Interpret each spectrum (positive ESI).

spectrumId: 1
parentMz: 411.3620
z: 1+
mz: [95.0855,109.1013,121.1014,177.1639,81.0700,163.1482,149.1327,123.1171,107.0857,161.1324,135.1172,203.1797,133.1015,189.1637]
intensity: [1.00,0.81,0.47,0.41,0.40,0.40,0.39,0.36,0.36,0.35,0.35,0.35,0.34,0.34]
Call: Fragments: 177.1639 C13H21+, 121.1014 C9H13+, 109.1013 C8H13+, 95.0855 C7H11+. Ion formula C29H47O+; adduct and structure open. RT 404 s.

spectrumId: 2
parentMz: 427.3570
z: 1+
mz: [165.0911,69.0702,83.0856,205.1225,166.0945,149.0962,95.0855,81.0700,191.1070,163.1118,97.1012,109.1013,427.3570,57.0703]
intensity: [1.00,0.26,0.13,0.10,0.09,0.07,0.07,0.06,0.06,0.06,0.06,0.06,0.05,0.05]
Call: Peaks explained: 205.1225 C13H17O2+, 165.0911 C10H13O2+, 149.0962 C10H13O+, 95.0855 C7H11+, 83.0856 C6H11+, 69.0702 C5H9+. Ion formula C29H47O2+; adduct and structure open. RT 409 s.

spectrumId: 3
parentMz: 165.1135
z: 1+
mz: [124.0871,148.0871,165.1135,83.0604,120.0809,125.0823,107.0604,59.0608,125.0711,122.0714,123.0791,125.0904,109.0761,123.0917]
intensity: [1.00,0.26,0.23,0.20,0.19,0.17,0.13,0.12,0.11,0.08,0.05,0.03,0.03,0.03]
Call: Ion formula C8H13N4+; adduct and structure open. RT 413 s.

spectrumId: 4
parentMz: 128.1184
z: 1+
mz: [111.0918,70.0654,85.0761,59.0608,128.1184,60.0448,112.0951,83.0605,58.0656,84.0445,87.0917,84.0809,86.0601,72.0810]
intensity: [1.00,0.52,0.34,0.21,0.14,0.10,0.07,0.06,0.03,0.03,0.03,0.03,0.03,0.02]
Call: Ion formula C6H14N3+; adduct and structure open. RT 423 s.
Chance of each structure for C6H13N3 [M+H]+: 2-(2-methyl-4,5-dihydroimidazol-1-yl)ethanamine, CC1=NCCN1CCN 0.10; none of these 0.90

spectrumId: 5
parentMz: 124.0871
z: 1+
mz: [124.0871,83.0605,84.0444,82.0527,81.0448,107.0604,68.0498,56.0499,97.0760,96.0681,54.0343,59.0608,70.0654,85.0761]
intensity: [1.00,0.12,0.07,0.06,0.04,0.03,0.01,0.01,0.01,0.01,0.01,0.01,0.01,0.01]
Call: Assigned ions: 107.0604 C6H7N2+, 83.0605 C4H7N2+, 81.0448 C4H5N2+, 68.0498 C4H6N+. Ion formula C6H10N3+; adduct and structure open. RT 427 s.

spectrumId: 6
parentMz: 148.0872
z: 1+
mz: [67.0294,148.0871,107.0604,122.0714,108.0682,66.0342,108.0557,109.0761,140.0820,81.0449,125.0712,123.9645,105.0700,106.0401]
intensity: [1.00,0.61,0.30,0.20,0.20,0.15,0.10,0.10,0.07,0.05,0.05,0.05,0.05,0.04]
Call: Ion formula C8H10N3+; adduct and structure open. RT 429 s.

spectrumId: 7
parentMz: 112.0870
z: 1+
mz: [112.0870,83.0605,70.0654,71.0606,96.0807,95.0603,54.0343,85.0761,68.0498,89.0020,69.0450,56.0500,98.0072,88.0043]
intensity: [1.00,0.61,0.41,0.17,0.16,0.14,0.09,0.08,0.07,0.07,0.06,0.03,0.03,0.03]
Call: Fragments: 95.0603 C5H7N2+, 85.0761 C4H9N2+, 83.0605 C4H7N2+, 71.0606 C3H7N2+, 70.0654 C4H8N+, 54.0343 C3H4N+. Ion formula C5H10N3+; adduct and structure open. RT 430 s.

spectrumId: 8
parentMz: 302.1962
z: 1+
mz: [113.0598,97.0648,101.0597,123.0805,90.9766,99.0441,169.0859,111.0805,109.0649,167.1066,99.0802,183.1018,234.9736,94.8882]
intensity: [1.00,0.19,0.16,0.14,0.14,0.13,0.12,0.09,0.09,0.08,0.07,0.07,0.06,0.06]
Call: Assigned ions: 113.0598 C6H9O2+, 97.0648 C6H9O+. Ion formula C15H28NO5+; adduct and structure open. RT 431 s.

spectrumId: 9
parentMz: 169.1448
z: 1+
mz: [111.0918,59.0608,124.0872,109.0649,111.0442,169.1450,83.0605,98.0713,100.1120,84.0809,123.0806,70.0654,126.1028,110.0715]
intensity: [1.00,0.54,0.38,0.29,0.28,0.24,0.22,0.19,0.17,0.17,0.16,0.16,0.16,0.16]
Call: Likely formula C8H16N4 ([M+H]+, ion C8H17N4+). RT 432 s.

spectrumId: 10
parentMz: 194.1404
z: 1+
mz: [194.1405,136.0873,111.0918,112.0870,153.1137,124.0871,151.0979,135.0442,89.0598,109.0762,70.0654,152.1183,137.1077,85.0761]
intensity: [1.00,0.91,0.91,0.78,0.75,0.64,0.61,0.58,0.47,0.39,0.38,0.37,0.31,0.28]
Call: Ion formula C9H16N5+; adduct and structure open. RT 437 s.

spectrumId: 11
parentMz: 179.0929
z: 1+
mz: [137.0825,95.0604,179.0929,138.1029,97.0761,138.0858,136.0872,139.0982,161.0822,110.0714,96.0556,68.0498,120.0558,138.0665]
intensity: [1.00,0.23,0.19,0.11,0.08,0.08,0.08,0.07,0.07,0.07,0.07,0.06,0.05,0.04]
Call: Peaks explained: 137.0825 C6H9N4+, 136.0872 C7H10N3+, 97.0761 C5H9N2+, 95.0604 C5H7N2+. Ion formula C8H11N4O+; adduct and structure open. RT 438 s.

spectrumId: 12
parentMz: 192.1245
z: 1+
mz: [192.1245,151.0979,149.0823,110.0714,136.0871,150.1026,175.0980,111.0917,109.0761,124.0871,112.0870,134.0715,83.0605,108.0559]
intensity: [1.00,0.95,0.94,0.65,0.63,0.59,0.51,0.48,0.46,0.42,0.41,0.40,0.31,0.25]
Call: Peaks explained: 151.0979 C7H11N4+, 149.0823 C7H9N4+. Best ion formula, uncertain: C9H14N5+. RT 443 s.

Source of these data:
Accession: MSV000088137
